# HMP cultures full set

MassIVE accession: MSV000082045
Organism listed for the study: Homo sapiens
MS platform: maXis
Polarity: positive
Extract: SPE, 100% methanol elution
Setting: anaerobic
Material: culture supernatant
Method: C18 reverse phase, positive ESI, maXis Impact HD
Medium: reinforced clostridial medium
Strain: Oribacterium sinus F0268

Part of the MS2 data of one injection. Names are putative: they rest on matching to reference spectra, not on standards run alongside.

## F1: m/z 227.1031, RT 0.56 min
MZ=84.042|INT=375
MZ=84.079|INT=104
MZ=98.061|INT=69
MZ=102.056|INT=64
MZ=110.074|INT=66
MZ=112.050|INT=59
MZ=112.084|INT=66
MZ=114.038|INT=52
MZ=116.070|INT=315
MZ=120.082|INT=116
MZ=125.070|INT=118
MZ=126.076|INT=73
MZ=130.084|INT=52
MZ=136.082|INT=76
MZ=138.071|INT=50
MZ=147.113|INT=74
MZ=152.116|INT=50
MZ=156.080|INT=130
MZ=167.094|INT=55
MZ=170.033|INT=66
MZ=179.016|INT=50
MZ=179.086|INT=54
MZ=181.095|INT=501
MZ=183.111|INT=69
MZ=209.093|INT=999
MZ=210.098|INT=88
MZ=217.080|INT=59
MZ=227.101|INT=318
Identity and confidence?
Peaks explained: 209.093 C10H13N2O3+, 116.070 C5H10NO2+. Ion formula C10H15N2O4+; adduct and structure open. Possibly formed in the source. Confidence 0.99.

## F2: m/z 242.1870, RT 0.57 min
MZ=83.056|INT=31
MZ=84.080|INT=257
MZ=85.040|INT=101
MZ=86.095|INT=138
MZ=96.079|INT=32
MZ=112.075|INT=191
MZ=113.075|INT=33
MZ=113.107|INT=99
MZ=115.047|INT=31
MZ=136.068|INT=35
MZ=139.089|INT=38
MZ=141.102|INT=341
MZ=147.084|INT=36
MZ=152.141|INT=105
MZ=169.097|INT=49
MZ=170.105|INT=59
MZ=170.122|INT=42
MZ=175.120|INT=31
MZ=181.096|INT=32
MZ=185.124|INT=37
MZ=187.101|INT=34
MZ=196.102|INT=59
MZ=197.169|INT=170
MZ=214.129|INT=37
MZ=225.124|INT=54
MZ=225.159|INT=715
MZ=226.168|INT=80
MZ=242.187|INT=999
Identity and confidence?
Assigned ions: 225.159 C12H21N2O2+, 141.102 C7H13N2O+, 84.080 C5H10N+. C12H24N3O2+; most likely C12H23N3O2 as [M+H]+. No structure assigned. Confidence 0.71.
Structure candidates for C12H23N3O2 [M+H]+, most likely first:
3-(4-aminobutyl)-6-(2-methylpropyl)piperazine-2,5-dione, CC(C)CC1NC(=O)C(CCCCN)NC1=O, p=0.40
3-(4-aminobutyl)-6-[(2S)-butan-2-yl]piperazine-2,5-dione, CCC(C)C1NC(=O)C(CCCCN)NC1=O (in silico), p=0.10
something else, p=0.50

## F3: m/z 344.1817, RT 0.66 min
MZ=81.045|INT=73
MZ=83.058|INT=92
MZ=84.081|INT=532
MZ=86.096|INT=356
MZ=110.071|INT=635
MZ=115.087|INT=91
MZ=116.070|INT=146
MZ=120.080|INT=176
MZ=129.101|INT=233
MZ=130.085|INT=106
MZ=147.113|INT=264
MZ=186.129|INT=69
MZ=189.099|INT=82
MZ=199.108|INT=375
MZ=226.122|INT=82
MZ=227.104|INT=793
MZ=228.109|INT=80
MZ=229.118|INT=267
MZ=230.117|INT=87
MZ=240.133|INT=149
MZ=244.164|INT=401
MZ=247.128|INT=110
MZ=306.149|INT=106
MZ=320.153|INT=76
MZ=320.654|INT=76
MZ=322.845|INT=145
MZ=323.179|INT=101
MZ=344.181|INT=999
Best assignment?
Fragment formulas: 244.164 C11H22N3O3+, 110.071 C5H8N3+, 84.081 C5H10N+. C15H26N3O6+; most likely C15H25N3O6 as [M+H]+. No structure assigned. Confidence 0.90.

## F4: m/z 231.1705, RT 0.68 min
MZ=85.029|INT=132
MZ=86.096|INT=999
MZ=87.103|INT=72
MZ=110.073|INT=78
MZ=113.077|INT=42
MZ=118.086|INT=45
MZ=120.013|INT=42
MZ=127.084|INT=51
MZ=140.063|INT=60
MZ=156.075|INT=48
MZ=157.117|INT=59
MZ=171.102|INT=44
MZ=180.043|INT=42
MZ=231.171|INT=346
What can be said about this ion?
Fragment formulas: 171.102 C9H15O3+, 118.086 C5H12NO2+, 86.096 C5H12N+, 85.029 C4H5O2+. C11H23N2O3+; most likely C11H22N2O3 as [M+H]+. No structure assigned. Confidence 0.90.

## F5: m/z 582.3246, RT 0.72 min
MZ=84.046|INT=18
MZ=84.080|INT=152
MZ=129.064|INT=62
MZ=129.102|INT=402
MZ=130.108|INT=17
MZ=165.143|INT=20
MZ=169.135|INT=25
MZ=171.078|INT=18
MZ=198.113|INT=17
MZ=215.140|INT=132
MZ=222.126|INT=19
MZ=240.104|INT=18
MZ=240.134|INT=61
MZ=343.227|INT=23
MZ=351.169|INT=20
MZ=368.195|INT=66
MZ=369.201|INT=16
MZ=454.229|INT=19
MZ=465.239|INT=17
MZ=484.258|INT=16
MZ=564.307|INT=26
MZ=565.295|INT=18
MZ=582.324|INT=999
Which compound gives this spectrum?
Main product ions: 368.195 C16H26N5O5+, 240.134 C11H18N3O3+, 129.102 C6H13N2O+, 84.080 C5H10N+. C26H44N7O8+; most likely C26H43N7O8 as [M+H]+. No structure assigned. Confidence 0.95.

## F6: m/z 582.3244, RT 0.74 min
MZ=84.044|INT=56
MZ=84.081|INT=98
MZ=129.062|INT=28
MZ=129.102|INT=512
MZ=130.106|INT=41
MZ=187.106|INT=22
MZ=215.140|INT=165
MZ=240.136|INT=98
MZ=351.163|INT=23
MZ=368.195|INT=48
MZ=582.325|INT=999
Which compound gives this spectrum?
Fragments: 215.140 C10H19N2O3+, 129.102 C6H13N2O+. C26H44N7O8+; most likely C26H43N7O8 as [M+H]+. No structure assigned. Confidence 0.97.

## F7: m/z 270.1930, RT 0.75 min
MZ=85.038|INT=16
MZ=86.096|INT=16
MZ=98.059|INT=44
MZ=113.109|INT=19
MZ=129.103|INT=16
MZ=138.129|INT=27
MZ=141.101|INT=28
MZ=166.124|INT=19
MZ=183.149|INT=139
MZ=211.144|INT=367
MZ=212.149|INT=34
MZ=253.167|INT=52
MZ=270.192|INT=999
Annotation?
Fragments: 253.167 C12H21N4O2+, 211.144 C11H19N2O2+, 183.149 C10H19N2O+, 141.101 C7H13N2O+, 129.103 C6H13N2O+, 86.096 C5H12N+. C12H24N5O2+; most likely C12H23N5O2 as [M+H]+. No structure assigned. Likely class: Carboxylic acids and derivatives. Confidence 0.96.
Structure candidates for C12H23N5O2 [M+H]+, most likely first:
cyclo(L-Leu-Arg), CC(C)CC1NC(=O)C(CCCNC(=N)N)NC1=O, p=0.44
CCC(C)C1NC(=O)C(CCCNC(=N)N)NC1=O (in silico), p=0.07
something else, p=0.49

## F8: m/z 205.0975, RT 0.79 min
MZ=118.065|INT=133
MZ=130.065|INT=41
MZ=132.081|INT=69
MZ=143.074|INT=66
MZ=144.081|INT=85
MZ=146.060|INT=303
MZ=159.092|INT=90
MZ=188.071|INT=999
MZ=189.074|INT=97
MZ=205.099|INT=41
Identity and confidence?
Neutral losses: H3N (ammonia) to 188.071, CH2O2 (formic acid (or H2O + CO)) to 159.092. Diagnostic: 159.092 tryptophan immonium. Putatively Tryptophan (C11H12N2O2, [M+H]+): NC(Cc1c[nH]c2ccccc12)C(=O)O Alternative with the same formula: O=C(O)CNCc1c[nH]c2ccccc12.

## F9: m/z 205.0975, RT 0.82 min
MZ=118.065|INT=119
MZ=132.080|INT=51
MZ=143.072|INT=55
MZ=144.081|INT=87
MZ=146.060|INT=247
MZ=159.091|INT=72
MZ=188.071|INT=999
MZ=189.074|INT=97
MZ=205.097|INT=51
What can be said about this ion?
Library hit: Tryptophan; C11H12N2O2; [M+H]+; NC(Cc1c[nH]c2ccccc12)C(=O)O. Alternative with the same formula: O=C(O)CNCc1c[nH]c2ccccc12.

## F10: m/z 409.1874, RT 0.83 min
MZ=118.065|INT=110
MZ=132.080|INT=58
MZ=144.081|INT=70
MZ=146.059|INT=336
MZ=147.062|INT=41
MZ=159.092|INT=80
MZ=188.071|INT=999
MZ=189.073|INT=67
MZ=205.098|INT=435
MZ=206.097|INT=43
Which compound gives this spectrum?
Peaks explained: 205.098 C11H13N2O2+, 188.071 C11H10NO2+, 146.059 C9H8NO+. Ion formula C22H25N4O4+; adduct and structure open. Confidence 0.99.
Structure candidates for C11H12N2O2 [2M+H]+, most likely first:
Tryptophan, NC(Cc1c[nH]c2ccccc12)C(=O)O, p=0.30
something else, p=0.70

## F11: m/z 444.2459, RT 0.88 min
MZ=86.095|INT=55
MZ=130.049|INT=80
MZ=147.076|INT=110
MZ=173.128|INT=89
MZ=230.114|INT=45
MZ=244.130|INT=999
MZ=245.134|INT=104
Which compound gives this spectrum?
Peaks explained: 244.130 C10H18N3O4+, 173.128 C8H17N2O2+, 147.076 C5H11N2O3+, 130.049 C5H8NO3+. C19H34N5O7+; most likely C19H33N5O7 as [M+H]+. No structure assigned. Confidence 0.98.
Structure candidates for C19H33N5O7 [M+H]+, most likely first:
CCC(C)C(NC(=O)C(N)CO)C(=O)N1CCCC1C(=O)NC(CCC(N)=O)C(=O)O (in silico), p=0.13
CC(C)CC(NC(=O)C(N)CO)C(=O)N1CCCC1C(=O)NC(CCC(N)=O)C(=O)O (in silico), p=0.06
something else, p=0.81

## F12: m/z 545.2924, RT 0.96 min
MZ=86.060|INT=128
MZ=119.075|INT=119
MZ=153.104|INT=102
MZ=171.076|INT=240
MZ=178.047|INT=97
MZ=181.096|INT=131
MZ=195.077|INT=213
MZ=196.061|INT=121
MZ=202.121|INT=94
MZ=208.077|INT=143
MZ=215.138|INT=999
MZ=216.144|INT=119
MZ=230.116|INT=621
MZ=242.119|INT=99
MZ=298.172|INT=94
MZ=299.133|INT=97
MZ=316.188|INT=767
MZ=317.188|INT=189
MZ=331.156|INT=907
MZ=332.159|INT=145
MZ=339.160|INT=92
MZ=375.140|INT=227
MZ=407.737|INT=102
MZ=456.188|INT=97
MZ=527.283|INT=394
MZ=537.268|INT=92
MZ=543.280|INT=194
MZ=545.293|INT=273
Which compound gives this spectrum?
Assigned ions: 527.283 C23H39N6O8+, 331.156 C8H23N6O8+, 215.138 C10H19N2O3+, 171.076 C7H11N2O3+. C23H41N6O9+; most likely C23H40N6O9 as [M+H]+. No structure assigned. Confidence 0.92.
Structure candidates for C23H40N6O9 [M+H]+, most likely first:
CC(C)C(NC(=O)C1CCCN1C(=O)C(NC(=O)C(CCC(N)=O)NC(=O)C(N)C(C)O)C(C)O)C(=O)O (in silico), p=0.19
something else, p=0.81

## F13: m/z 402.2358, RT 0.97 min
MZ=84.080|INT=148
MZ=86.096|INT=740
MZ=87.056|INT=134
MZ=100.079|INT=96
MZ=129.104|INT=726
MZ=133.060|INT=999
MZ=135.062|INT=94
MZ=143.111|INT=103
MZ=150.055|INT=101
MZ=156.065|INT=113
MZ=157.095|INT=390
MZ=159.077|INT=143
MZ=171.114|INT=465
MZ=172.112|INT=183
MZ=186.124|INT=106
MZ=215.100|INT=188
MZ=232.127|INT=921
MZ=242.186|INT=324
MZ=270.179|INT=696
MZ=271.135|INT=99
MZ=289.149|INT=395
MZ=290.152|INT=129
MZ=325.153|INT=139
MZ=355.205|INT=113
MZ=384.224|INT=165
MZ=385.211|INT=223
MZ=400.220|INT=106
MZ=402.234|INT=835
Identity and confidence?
Fragment formulas: 289.149 C11H21N4O5+, 270.179 C13H24N3O3+, 242.186 C12H24N3O2+, 232.127 C9H18N3O4+, 133.060 C4H9N2O3+, 86.096 C5H12N+. C17H32N5O6+; most likely C17H31N5O6 as [M+H]+. No structure assigned. Confidence 0.95.

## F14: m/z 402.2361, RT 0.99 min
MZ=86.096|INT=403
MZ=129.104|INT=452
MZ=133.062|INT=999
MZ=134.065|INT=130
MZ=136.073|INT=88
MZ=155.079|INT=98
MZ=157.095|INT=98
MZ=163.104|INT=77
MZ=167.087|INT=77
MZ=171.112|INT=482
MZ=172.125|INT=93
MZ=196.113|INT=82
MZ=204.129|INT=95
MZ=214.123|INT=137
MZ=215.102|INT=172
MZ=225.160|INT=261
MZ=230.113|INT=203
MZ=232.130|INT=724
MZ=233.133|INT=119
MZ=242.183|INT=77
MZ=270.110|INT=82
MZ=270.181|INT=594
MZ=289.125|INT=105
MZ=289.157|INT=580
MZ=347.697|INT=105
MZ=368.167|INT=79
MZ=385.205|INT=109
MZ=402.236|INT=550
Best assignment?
Peaks explained: 270.181 C13H24N3O3+, 232.130 C9H18N3O4+, 171.112 C8H15N2O2+, 86.096 C5H12N+. C17H32N5O6+; most likely C17H31N5O6 as [M+H]+. No structure assigned. Confidence 0.94.
Structure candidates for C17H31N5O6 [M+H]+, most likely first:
CCC(C)C(N)C(=O)NCC(=O)NC(C(=O)NC(CC(N)=O)C(=O)O)C(C)C (in silico), p=0.07
CC(C)CC(N)C(=O)NCC(=O)NC(C(=O)NC(CC(N)=O)C(=O)O)C(C)C (in silico), p=0.05
something else, p=0.88

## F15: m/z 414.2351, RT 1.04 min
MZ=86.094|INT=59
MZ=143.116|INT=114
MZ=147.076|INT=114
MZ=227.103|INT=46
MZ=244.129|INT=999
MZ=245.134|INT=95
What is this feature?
Fragment formulas: 244.129 C10H18N3O4+, 147.076 C5H11N2O3+. C18H32N5O6+; most likely C18H31N5O6 as [M+H]+. No structure assigned. Likely class: Polypeptides. Confidence 0.98.
Structure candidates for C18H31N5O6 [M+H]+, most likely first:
CCC(C)C(NC(=O)CN)C(=O)N1CCCC1C(=O)NC(CCC(N)=O)C(=O)O (in silico), p=0.11
CC(C)CC(NC(=O)CN)C(=O)N1CCCC1C(=O)NC(CCC(N)=O)C(=O)O (in silico), p=0.05
something else, p=0.84

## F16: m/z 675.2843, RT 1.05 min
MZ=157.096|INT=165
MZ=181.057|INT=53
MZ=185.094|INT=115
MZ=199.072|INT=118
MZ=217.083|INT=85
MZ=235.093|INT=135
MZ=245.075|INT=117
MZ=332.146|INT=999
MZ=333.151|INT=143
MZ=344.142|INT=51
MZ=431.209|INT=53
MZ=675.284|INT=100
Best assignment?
Peaks explained: 245.075 C9H13N2O6+, 217.083 C9H9N6O+, 157.096 C7H13N2O2+. C27H43N6O14+; most likely C27H42N6O14 as [M+H]+. No structure assigned. Confidence 0.94.

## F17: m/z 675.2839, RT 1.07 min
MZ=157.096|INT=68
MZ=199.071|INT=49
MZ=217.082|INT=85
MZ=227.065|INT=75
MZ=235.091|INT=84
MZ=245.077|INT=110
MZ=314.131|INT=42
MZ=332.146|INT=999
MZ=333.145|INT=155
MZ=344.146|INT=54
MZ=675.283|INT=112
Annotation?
Fragment formulas: 314.131 C8H20N5O8+, 235.091 C8H15N2O6+, 227.065 C9H11N2O5+, 157.096 C7H13N2O2+. C27H43N6O14+; most likely C27H42N6O14 as [M+H]+. No structure assigned. Confidence 0.94.

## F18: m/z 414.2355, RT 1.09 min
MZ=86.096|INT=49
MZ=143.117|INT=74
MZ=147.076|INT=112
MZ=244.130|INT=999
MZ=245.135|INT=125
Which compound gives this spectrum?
Assigned ions: 147.076 C5H11N2O3+, 143.117 C7H15N2O+, 86.096 C5H12N+. C18H32N5O6+; most likely C18H31N5O6 as [M+H]+. No structure assigned. Confidence 0.99.
Structure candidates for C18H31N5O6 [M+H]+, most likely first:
CCC(C)C(NC(=O)CN)C(=O)N1CCCC1C(=O)NC(CCC(N)=O)C(=O)O (in silico), p=0.11
CC(C)CC(NC(=O)CN)C(=O)N1CCCC1C(=O)NC(CCC(N)=O)C(=O)O (in silico), p=0.05
something else, p=0.84

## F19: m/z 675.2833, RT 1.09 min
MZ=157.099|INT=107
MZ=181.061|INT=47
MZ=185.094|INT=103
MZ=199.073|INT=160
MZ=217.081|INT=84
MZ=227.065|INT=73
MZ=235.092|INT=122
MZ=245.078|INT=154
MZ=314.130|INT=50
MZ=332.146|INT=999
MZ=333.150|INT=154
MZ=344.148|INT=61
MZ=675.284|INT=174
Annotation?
Peaks explained: 199.073 C9H7N6+, 181.061 C8H9N2O3+. C27H43N6O14+; most likely C27H42N6O14 as [M+H]+. No structure assigned. Confidence 0.94.
Structure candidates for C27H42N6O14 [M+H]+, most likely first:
CC(C)C(NC(=O)C(CC(=O)O)NC(=O)C(N)CCC(=O)O)C(=O)N1CCCC1C(=O)NC(CO)C(=O)NC(CCC(=O)O)C(=O)O (in silico), p=0.11
CC(C)C(NC(=O)C(CCC(=O)O)NC(=O)C(N)CC(=O)O)C(=O)N1CCCC1C(=O)NC(CO)C(=O)NC(CCC(=O)O)C(=O)O (in silico), p=0.04
something else, p=0.85

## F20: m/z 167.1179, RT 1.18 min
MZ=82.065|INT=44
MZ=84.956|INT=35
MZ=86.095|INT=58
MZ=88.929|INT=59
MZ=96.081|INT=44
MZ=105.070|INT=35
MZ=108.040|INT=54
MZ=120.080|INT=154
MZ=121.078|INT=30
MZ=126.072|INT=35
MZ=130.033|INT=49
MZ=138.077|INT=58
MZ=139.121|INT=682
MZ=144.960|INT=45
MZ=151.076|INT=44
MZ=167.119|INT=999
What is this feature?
C9H15N2O+; most likely C9H14N2O as [M+H]+. No structure assigned. Confidence 0.95.
Structure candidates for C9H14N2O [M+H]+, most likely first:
spiro[1-azabicyclo[2.2.1]heptane-7,3'-pyrrolidine]-2'-one, O=C1NCCC12C1CCN2CC1, p=0.17
4-ethyl-2-(1-methylcyclopropyl)-1,4-dihydroimidazol-5-one, CCC1N=C(C2(C)CC2)NC1=O, p=0.03
3-(diethylamino)-4-ethynylazetidin-2-one, C#CC1NC(=O)C1N(CC)CC, p=0.03
something else, p=0.77

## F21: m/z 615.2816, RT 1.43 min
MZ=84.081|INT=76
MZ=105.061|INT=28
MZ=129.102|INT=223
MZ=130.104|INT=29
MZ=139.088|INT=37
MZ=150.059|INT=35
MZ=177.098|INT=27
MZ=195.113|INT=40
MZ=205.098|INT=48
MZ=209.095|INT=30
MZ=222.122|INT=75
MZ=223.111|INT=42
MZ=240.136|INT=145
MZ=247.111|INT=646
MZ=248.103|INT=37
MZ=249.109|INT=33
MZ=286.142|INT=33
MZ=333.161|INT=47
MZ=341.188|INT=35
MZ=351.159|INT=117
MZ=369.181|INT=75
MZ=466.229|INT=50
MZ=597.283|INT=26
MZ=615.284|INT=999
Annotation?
Fragments: 222.122 C11H16N3O2+, 129.102 C6H13N2O+, 84.081 C5H10N+. C26H43N6O9S+; most likely C26H42N6O9S as [M+H]+. No structure assigned. Likely class: Polypeptides. Confidence 0.92.
Structure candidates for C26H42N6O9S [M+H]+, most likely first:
CSCCC(NC(=O)C1CCCN1C(=O)C(CCC(=O)O)NC(=O)C(CCCCN)NC(=O)C1CCC(=O)N1)C(=O)O (in silico), p=0.23
something else, p=0.77

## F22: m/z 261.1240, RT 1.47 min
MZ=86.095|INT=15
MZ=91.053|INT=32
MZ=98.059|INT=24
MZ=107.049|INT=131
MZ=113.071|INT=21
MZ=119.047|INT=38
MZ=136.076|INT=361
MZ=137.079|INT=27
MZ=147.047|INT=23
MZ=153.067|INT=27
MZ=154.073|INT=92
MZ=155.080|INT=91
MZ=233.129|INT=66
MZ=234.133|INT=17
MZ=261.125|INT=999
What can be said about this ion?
Fragments: 136.076 C8H10NO+, 107.049 C7H7O+. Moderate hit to cyclo(tyrosyl-prolyl), O=C1C(Cc2ccc(O)cc2)N=C(O)C2CCCN12; C14H16N2O3 as [M+H]+. The formula is firmer than the structure.
